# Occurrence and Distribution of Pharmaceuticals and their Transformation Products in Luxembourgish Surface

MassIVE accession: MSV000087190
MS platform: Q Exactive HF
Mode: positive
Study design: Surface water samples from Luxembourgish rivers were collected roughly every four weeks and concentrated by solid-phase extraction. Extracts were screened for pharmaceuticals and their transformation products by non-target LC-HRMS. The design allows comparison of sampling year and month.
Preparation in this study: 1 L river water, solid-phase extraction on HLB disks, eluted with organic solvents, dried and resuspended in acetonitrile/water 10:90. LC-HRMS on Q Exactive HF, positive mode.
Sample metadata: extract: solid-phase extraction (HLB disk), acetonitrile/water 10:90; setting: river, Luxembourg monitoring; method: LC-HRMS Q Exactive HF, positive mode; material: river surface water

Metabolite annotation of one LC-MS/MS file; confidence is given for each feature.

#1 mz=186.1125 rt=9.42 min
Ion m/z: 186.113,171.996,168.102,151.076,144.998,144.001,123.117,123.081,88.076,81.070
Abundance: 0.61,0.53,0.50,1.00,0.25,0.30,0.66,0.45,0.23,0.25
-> Ion formula C9H16NO3+; adduct and structure open.
Peaks: 81.070 C6H9+ | 123.081 C8H11O+ loss of CH5NO2 | 151.076 C9H11O2+ loss of H2O + NH3 | 168.102 C9H14NO2+ loss of H2O | 186.113 C9H16NO3+ precursor

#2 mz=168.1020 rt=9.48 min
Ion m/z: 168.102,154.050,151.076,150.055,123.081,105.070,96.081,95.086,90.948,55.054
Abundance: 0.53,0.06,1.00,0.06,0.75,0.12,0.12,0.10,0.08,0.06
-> Ion formula C9H14NO2+; adduct and structure open.
Peaks: 55.054 C4H7+ | 95.086 C7H11+ loss of C2H3NO2 | 96.081 C6H10N+ loss of C3H4O2 | 105.070 C8H9+ loss of CH5NO2 | 123.081 C8H11O+ loss of CH3NO | 151.076 C9H11O2+ loss of NH3 | 168.102 C9H14NO2+ precursor

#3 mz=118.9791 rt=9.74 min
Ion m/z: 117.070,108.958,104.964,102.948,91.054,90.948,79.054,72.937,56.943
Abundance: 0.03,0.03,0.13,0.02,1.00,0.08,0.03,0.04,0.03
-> Not annotated.

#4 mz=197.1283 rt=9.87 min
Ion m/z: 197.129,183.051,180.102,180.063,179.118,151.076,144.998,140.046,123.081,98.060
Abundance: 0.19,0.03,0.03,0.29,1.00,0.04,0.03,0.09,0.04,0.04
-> Likely formula C10H16N2O2 ([M+H]+, ion C10H17N2O2+).
Peaks: 151.076 C9H11O2+ loss of CH6N2 | 179.118 C10H15N2O+ loss of H2O | 197.129 C10H17N2O2+ precursor

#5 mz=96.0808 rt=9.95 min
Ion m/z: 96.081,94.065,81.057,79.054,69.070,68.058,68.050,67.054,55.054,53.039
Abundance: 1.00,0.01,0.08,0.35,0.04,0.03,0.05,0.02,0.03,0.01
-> Ion formula C6H10N+; adduct and structure open.
Peaks: 55.054 C4H7+ loss of C2H3N | 67.054 C5H7+ loss of CH3N | 68.050 C4H6N+ loss of C2H4 | 69.070 C5H9+ loss of HCN | 79.054 C6H7+ loss of NH3 | 96.081 C6H10N+ precursor

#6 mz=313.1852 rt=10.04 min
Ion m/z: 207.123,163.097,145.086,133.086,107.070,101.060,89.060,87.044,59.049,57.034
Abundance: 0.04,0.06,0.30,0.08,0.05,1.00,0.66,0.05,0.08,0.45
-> Likely formula C13H28O8 ([M+H]+, ion C13H29O8+). Class: Glycerolipids.
Ranked candidates for C13H28O8 [M+H]+: OCCOCCOCCOCC(O)COCCOCCO (in silico): 13% | OCCOCCOCCOCC(CO)OCCOCCO: 8% | OCCOCCOCC(COCCO)OCCOCCO: 4% | pentaerythritol ethoxylate (3/4 EO/OH), OCCOCC(COCCO)(COCCO)COCCO: 3% | none of these: 72%
Peaks: 57.034 C3H5O+ | 59.049 C3H7O+ | 87.044 C4H7O2+ | 89.060 C4H9O2+ | 101.060 C5H9O2+ | 107.070 C4H11O3+ | 133.086 C6H13O3+ | 145.086 C7H13O3+ | 163.097 C7H15O4+

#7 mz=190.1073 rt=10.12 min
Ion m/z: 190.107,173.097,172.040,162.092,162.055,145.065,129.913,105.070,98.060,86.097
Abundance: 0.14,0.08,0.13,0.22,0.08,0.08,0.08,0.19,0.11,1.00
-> Ion formula C8H16NO4+; adduct and structure open.
Peaks: 86.097 C5H12N+ | 98.060 C5H8NO+ loss of C3H8O3 | 190.107 C8H16NO4+ precursor

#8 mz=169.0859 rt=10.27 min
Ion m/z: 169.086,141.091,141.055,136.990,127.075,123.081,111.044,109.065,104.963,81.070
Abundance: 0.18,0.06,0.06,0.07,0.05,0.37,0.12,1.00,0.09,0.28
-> Likely formula C9H12O3 ([M+H]+, ion C9H13O3+).
Ranked candidates for C9H12O3 [M+H]+: 3-methyl-2-(3-oxobutyl)-2H-furan-5-one, CC(=O)CCC1OC(=O)C=C1C: 24% | CC(=O)CCC1=C(C)COC1=O (in silico): 8% | 3,5-dimethyl-5-(2-oxopropyl)furan-2-one, CC(=O)CC1(C)C=C(C)C(=O)O1: 5% | 2-(3-oxobutyl)cyclopentane-1,3-dione, CC(=O)CCC1C(=O)CCC1=O: 3% | none of these: 60%
Peaks: 81.070 C6H9+ loss of C3H4O3 | 109.065 C7H9O+ loss of C2H4O2 | 111.044 C6H7O2+ loss of C3H6O | 123.081 C8H11O+ loss of CH2O2 | 127.075 C7H11O2+ loss of C2H2O | 141.055 C7H9O3+ loss of C2H4 | 141.091 C8H13O2+ loss of CO | 169.086 C9H13O3+ precursor

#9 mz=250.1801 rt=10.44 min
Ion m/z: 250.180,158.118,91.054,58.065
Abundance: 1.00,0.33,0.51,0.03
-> Likely formula C15H24NO2 ([M]+, ion C15H24NO2+).
Ranked candidates for C15H24NO2 [M]+: C[N+](C)(CCCCCC(=O)O)Cc1ccccc1 (in silico): 23% | none of these: 77%
Peaks: 58.065 C3H8N+ | 91.054 C7H7+ | 158.118 C8H16NO2+ loss of C7H8 | 250.180 C15H24NO2+ precursor

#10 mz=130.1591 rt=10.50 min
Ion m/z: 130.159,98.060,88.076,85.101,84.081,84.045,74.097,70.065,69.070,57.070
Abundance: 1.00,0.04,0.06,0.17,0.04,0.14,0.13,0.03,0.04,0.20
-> Ion formula C8H20N+; adduct and structure open. Class: Organonitrogen compounds.
Peaks: 57.070 C4H9+ loss of C4H11N | 69.070 C5H9+ loss of C3H11N | 74.097 C4H12N+ loss of C4H8 | 85.101 C6H13+ loss of C2H7N | 130.159 C8H20N+ precursor

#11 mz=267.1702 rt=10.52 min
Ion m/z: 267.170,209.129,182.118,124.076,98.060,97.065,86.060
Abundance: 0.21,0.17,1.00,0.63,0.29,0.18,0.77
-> Likely formula C14H22N2O3 ([M+H]+, ion C14H23N2O3+).
Peaks: 86.060 C4H8NO+ | 97.065 C6H9O+ | 98.060 C5H8NO+ | 124.076 C7H10NO+ | 182.118 C10H16NO2+ loss of C4H7NO | 209.129 C11H17N2O2+ loss of C3H6O | 267.170 C14H23N2O3+ precursor

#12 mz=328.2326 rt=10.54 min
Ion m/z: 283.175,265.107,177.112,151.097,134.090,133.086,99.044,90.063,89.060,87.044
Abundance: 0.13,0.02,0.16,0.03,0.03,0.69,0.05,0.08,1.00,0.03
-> Likely formula C14H30O7 ([M+NH4]+, ion C14H34NO7+). Class: Organooxygen compounds.
Ranked candidates for C14H30O7 [M+NH4]+: CCOCCOCCOCCOCCOCCOCCO: 43% | CCC(O)COCCOCCOCCOCCOCCO: 3% | none of these: 54%
Peaks: 89.060 C4H9O2+ | 99.044 C5H7O2+ | 133.086 C6H13O3+ | 177.112 C8H17O4+ | 283.175 C12H27O7+ loss of C2H7N

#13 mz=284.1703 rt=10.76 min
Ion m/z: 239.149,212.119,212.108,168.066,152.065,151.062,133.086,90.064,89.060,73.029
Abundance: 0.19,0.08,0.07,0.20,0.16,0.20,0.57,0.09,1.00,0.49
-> Ion formula C11H26NO7+; adduct and structure open. Class: Carboxylic acids and derivatives.
Peaks: 73.029 C3H5O2+ | 89.060 C4H9O2+ | 133.086 C6H13O3+ | 168.066 C8H10NO3+ | 239.149 C10H23O6+ loss of CH3NO

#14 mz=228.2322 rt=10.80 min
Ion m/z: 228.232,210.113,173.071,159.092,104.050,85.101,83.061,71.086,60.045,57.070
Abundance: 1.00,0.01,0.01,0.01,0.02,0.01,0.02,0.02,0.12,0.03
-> Likely formula C14H29NO ([M+H]+, ion C14H30NO+).
Ranked candidates for C14H29NO [M+H]+: N-dodecylacetamide, CCCCCCCCCCCCNC(C)=O: 48% | CC(=O)NCCCCCCCCCC(C)C (in silico): 3% | none of these: 49%
Peaks: 57.070 C4H9+ | 60.045 C2H6NO+ | 71.086 C5H11+ | 85.101 C6H13+ | 228.232 C14H30NO+ precursor

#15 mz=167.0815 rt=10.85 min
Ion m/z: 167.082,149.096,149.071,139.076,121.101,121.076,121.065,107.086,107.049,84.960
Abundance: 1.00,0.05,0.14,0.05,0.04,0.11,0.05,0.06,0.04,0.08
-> Likely formula C8H10N2O2 ([M+H]+, ion C8H11N2O2+).
Peaks: 107.049 C7H7O+ loss of CH4N2O | 121.076 C7H9N2+ loss of CH2O2 | 149.071 C8H9N2O+ loss of H2O | 167.082 C8H11N2O2+ precursor

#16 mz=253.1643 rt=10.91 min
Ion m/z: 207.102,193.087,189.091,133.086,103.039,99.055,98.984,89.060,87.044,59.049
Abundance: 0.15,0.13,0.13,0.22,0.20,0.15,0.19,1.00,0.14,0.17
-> Likely formula C11H24O6 ([M+H]+, ion C11H25O6+). Class: Organooxygen compounds.
Ranked candidates for C11H24O6 [M+H]+: 2,5,8,11,14-Pentaoxahexadecan-16-ol, COCCOCCOCCOCCOCCO: 6% | OCCCOCCOCCOCCOCCO (in silico): 4% | none of these: 90%
Peaks: 59.049 C3H7O+ | 87.044 C4H7O2+ | 89.060 C4H9O2+ | 103.039 C4H7O3+ | 133.086 C6H13O3+

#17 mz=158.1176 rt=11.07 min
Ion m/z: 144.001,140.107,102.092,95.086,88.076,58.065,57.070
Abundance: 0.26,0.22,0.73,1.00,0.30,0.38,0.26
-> Likely formula C8H15NO2 ([M+H]+, ion C8H16NO2+).
Ranked candidates for C8H15NO2 [M+H]+: tranexamic acid, NCC1CCC(C(=O)O)CC1: 19% | none of these: 81%
Peaks: 57.070 C4H9+ | 58.065 C3H8N+ | 88.076 C4H10NO+ loss of C4H6O | 95.086 C7H11+ loss of CH5NO2 | 102.092 C5H12NO+ loss of C3H4O | 140.107 C8H14NO+ loss of H2O

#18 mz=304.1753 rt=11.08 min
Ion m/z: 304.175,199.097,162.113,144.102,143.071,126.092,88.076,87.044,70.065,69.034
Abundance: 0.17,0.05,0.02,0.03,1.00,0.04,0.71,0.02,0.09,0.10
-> Likely formula C14H25NO6 ([M+H]+, ion C14H26NO6+).
Peaks: 69.034 C4H5O+ | 70.065 C4H8N+ | 88.076 C4H10NO+ | 143.071 C7H11O3+ | 199.097 C10H15O4+ | 304.175 C14H26NO6+ precursor

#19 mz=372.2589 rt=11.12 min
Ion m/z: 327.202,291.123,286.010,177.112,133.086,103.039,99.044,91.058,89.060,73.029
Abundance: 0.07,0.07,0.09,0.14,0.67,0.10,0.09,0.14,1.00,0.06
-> Likely formula C16H34O8 ([M+NH4]+, ion C16H38NO8+). Class: Organooxygen compounds.
Ranked candidates for C16H34O8 [M+NH4]+: CCOCCOCCOCCOCCOCCOCCOCCO: 19% | CC(C)(C)OOCCOCCOCCOCCOCCOCCO (in silico): 9% | none of these: 72%
Peaks: 73.029 C3H5O2+ | 89.060 C4H9O2+ | 99.044 C5H7O2+ | 103.039 C4H7O3+ | 133.086 C6H13O3+ | 177.112 C8H17O4+ | 327.202 C14H31O8+ loss of C2H7N

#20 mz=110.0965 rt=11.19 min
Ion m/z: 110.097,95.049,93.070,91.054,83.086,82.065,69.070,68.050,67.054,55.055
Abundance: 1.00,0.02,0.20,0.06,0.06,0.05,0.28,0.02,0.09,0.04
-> Ion formula C7H12N+; adduct and structure open. Class: Organonitrogen compounds.
Peaks: 55.055 C4H7+ loss of C3H5N | 67.054 C5H7+ loss of C2H5N | 68.050 C4H6N+ loss of C3H6 | 69.070 C5H9+ loss of C2H3N | 82.065 C5H8N+ loss of C2H4 | 83.086 C6H11+ loss of HCN | 93.070 C7H9+ loss of NH3 | 110.097 C7H12N+ precursor

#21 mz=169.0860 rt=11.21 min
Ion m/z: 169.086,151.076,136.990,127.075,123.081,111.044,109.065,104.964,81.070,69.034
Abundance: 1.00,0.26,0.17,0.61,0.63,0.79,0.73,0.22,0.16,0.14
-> Ion formula C9H13O3+; adduct and structure open.
Ranked candidates for C9H12O3 [M+H]+: 3-methyl-2-(3-oxobutyl)-2H-furan-5-one, CC(=O)CCC1OC(=O)C=C1C: 18% | Epoxyoxophorone, CC1(C)CC(=O)C2OC2(C)C1=O: 4% | 2-(3-oxobutyl)cyclopentane-1,3-dione, CC(=O)CCC1C(=O)CCC1=O: 3% | CC(=O)CCC1=C(C)COC1=O (in silico): 3% | none of these: 72%
Peaks: 69.034 C4H5O+ | 81.070 C6H9+ loss of C3H4O3 | 109.065 C7H9O+ loss of C2H4O2 | 111.044 C6H7O2+ loss of C3H6O | 123.081 C8H11O+ loss of CH2O2 | 127.075 C7H11O2+ loss of C2H2O | 151.076 C9H11O2+ loss of H2O | 169.086 C9H13O3+ precursor

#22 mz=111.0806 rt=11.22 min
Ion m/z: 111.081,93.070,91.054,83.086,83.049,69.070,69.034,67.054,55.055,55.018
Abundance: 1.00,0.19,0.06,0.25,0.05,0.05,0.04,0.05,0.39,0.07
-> Ion formula C7H11O+; adduct and structure open.
Peaks: 55.018 C3H3O+ loss of C4H8 | 55.055 C4H7+ loss of C3H4O | 67.054 C5H7+ loss of C2H4O | 69.034 C4H5O+ loss of C3H6 | 69.070 C5H9+ loss of C2H2O | 83.049 C5H7O+ loss of C2H4 | 83.086 C6H11+ loss of CO | 93.070 C7H9+ loss of H2O | 111.081 C7H11O+ precursor

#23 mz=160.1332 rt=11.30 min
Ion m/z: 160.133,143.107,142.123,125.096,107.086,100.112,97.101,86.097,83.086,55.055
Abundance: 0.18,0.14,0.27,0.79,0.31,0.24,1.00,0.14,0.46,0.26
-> Ion formula C8H18NO2+; adduct and structure open.
Peaks: 55.055 C4H7+ | 83.086 C6H11+ loss of C2H7NO2 | 86.097 C5H12N+ loss of C3H6O2 | 97.101 C7H13+ loss of CH5NO2 | 100.112 C6H14N+ loss of C2H4O2 | 107.086 C8H11+ loss of 2 H2O + NH3 | 125.096 C8H13O+ loss of H2O + NH3 | 142.123 C8H16NO+ loss of H2O | 143.107 C8H15O2+ loss of NH3 | 160.133 C8H18NO2+ precursor

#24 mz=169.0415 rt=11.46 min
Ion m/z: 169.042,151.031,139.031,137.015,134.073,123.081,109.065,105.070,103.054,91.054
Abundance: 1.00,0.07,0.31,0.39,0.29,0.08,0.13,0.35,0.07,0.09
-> Ion formula C9H10ClO+; adduct and structure open.
Ranked candidates for C9H11ClO2 [M+H-H2O]+: 1-(4-chlorophenyl)-2-methoxyethanol, COCC(O)c1ccc(Cl)cc1: 10% | none of these: 90%
Peaks: 91.054 C7H7+ loss of C2H3ClO | 103.054 C8H7+ loss of CH3ClO | 105.070 C8H9+ loss of CHClO | 109.065 C7H9O+ loss of C2HCl | 134.073 C9H10O+• | 137.015 C8H6Cl+ loss of CH4O | 139.031 C8H8Cl+ loss of CH2O | 151.031 C9H8Cl+ loss of H2O | 169.042 C9H10ClO+ precursor

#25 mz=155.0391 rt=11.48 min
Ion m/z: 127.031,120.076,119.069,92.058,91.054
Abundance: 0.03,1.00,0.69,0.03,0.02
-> Not annotated.

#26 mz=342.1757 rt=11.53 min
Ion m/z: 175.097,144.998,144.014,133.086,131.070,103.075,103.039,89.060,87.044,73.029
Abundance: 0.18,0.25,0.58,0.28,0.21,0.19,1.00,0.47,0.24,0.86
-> Ion formula C13H28NO9+; adduct and structure open.
Peaks: 73.029 C3H5O2+ | 87.044 C4H7O2+ | 89.060 C4H9O2+ | 103.039 C4H7O3+ | 103.075 C5H11O2+ | 131.070 C6H11O3+ | 133.086 C6H13O3+ | 144.998 CH5O8+ | 175.097 C8H15O4+

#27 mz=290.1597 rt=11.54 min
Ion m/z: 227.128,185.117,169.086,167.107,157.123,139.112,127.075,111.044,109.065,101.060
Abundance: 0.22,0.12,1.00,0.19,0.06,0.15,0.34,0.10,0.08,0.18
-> Ion formula C13H24NO6+; adduct and structure open.
Peaks: 101.060 C5H9O2+ | 109.065 C7H9O+ | 111.044 C6H7O2+ | 127.075 C7H11O2+ | 139.112 C9H15O+ | 157.123 C9H17O2+ | 167.107 C10H15O2+ | 169.086 C9H13O3+ | 185.117 C10H17O3+ | 227.128 C12H19O4+ loss of CH5NO2

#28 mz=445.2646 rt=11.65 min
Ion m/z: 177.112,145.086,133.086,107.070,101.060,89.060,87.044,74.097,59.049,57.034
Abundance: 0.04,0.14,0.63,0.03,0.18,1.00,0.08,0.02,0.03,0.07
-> Likely formula C19H40O11 ([M+H]+, ion C19H41O11+). Class: Glycerolipids.
Peaks: 57.034 C3H5O+ | 87.044 C4H7O2+ | 89.060 C4H9O2+ | 101.060 C5H9O2+ | 133.086 C6H13O3+ | 145.086 C7H13O3+

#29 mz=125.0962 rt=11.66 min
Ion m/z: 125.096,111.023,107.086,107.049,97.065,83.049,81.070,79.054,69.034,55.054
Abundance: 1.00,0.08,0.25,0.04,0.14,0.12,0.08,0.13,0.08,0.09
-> Ion formula C8H13O+; adduct and structure open.
Peaks: 55.054 C4H7+ loss of C4H6O | 69.034 C4H5O+ loss of C4H8 | 79.054 C6H7+ loss of C2H6O | 81.070 C6H9+ loss of C2H4O | 83.049 C5H7O+ loss of C3H6 | 97.065 C6H9O+ loss of C2H4 | 107.086 C8H11+ loss of H2O | 125.096 C8H13O+ precursor

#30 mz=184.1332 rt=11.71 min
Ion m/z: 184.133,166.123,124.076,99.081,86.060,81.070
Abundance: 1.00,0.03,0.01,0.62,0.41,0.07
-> Ion formula C10H18NO2+; adduct and structure open.
Peaks: 81.070 C6H9+ | 86.060 C4H8NO+ loss of C6H10O | 99.081 C6H11O+ loss of C4H7NO | 166.123 C10H16NO+ loss of H2O | 184.133 C10H18NO2+ precursor

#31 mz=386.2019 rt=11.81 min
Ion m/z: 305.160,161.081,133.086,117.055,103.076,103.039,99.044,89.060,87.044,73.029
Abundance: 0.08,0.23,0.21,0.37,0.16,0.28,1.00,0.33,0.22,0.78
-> Likely formula C15H28O10 ([M+NH4]+, ion C15H32NO10+).
Peaks: 73.029 C3H5O2+ | 87.044 C4H7O2+ | 89.060 C4H9O2+ | 99.044 C5H7O2+ | 103.039 C4H7O3+ | 103.076 C5H11O2+ | 117.055 C5H9O3+ | 133.086 C6H13O3+ | 161.081 C7H13O4+ | 305.160 C14H25O7+ loss of CH7NO3

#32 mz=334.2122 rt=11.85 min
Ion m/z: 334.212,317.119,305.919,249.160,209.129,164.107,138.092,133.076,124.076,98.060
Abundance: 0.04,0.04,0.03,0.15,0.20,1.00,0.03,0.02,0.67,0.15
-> Likely formula C18H27N3O3 ([M+H]+, ion C18H28N3O3+).
Ranked candidates for C18H27N3O3 [M+H]+: O=C1CCCN1C=CCC(CCN1CCCC1=O)N1CCCC1=O (in silico): 7% | O=C1CCCN1C1CC(N2CCCC2=O)CC(N2CCCC2=O)C1 (in silico): 3% | none of these: 90%
Peaks: 98.060 C5H8NO+ | 124.076 C7H10NO+ | 164.107 C10H14NO+ | 209.129 C11H17N2O2+ | 249.160 C14H21N2O2+ loss of C4H7NO | 334.212 C18H28N3O3+ precursor

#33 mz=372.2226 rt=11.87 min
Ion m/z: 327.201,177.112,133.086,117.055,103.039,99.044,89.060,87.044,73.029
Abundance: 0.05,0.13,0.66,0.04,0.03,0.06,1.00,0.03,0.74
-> Likely formula C15H30O9 ([M+NH4]+, ion C15H34NO9+).
Ranked candidates for C15H30O9 [M+NH4]+: O=COCCOCCOCCOCCOCCOCCOCCO (in silico): 22% | O=C(O)CCOCCOCCOCCOCCOCCOCCO: 5% | none of these: 73%
Peaks: 73.029 C3H5O2+ | 89.060 C4H9O2+ | 99.044 C5H7O2+ | 133.086 C6H13O3+ | 177.112 C8H17O4+ | 327.201 C14H31O8+ loss of CH3NO

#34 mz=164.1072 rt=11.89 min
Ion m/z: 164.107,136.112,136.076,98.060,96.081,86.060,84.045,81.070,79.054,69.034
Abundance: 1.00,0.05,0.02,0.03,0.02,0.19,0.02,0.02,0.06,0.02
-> Ion formula C10H14NO+; adduct and structure open.
Peaks: 69.034 C4H5O+ loss of C6H9N | 79.054 C6H7+ loss of C4H7NO | 81.070 C6H9+ loss of C4H5NO | 84.045 C4H6NO+ loss of C6H8 | 86.060 C4H8NO+ loss of C6H6 | 96.081 C6H10N+ loss of C4H4O | 98.060 C5H8NO+ loss of C5H6 | 136.076 C8H10NO+ loss of C2H4 | 136.112 C9H14N+ loss of CO | 164.107 C10H14NO+ precursor

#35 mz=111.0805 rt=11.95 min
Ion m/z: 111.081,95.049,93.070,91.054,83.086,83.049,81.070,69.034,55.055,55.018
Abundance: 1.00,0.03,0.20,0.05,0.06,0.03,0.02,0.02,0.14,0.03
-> Ion formula C7H11O+; adduct and structure open.
Peaks: 55.018 C3H3O+ loss of C4H8 | 55.055 C4H7+ loss of C3H4O | 69.034 C4H5O+ loss of C3H6 | 81.070 C6H9+ loss of CH2O | 83.049 C5H7O+ loss of C2H4 | 83.086 C6H11+ loss of CO | 93.070 C7H9+ loss of H2O | 95.049 C6H7O+ loss of CH4 | 111.081 C7H11O+ precursor

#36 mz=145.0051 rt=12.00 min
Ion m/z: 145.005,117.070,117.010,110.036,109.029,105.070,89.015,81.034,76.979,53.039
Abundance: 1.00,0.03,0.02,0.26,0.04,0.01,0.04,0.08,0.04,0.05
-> Ion formula C6H6ClO2+; adduct and structure open. Possibly formed in the source.
Peaks: 53.039 C4H5+ loss of C2HClO2 | 76.979 C2H2ClO+ loss of C4H4O | 81.034 C5H5O+ loss of CHClO | 89.015 C4H6Cl+ loss of C2O2 | 109.029 C6H5O2+ loss of HCl | 110.036 C6H6O2+• | 117.010 C5H6ClO+ loss of CO | 145.005 C6H6ClO2+ precursor

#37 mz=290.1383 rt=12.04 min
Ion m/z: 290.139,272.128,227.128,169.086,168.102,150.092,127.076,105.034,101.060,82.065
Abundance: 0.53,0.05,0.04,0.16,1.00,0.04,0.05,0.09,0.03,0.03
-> Benzoylecgonine, C16H19NO4, [M+H]+, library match (level 2). SMILES C1CC2C(C(=O)O)C(OC(=O)c3ccccc3)CC1N2C. Belongs to Benzenoids / Benzene and substituted derivatives.
Peaks: 82.065 C5H8N+ | 105.034 C7H5O+ benzoyl | 150.092 C9H12NO+ | 168.102 C9H14NO2+ (piece *C1CC2CCC(C1C(=O)O)N2C) | 272.128 C16H18NO3+ loss of H2O | 290.139 C16H20NO4+ precursor

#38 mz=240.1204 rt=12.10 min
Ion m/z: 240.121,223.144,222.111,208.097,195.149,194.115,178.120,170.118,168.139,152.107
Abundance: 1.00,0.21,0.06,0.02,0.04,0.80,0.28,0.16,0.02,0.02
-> Likely formula C10H19NO4 ([M+Na]+, ion C10H19NNaO4+).
Peaks: 170.118 C9H16NO2+ loss of CH3NaO2 | 178.120 C9H17NNaO+ loss of CH2O3 | 194.115 C9H17NNaO2+ loss of CH2O2 | 222.111 C10H17NNaO3+ loss of H2O | 240.121 C10H19NNaO4+ precursor
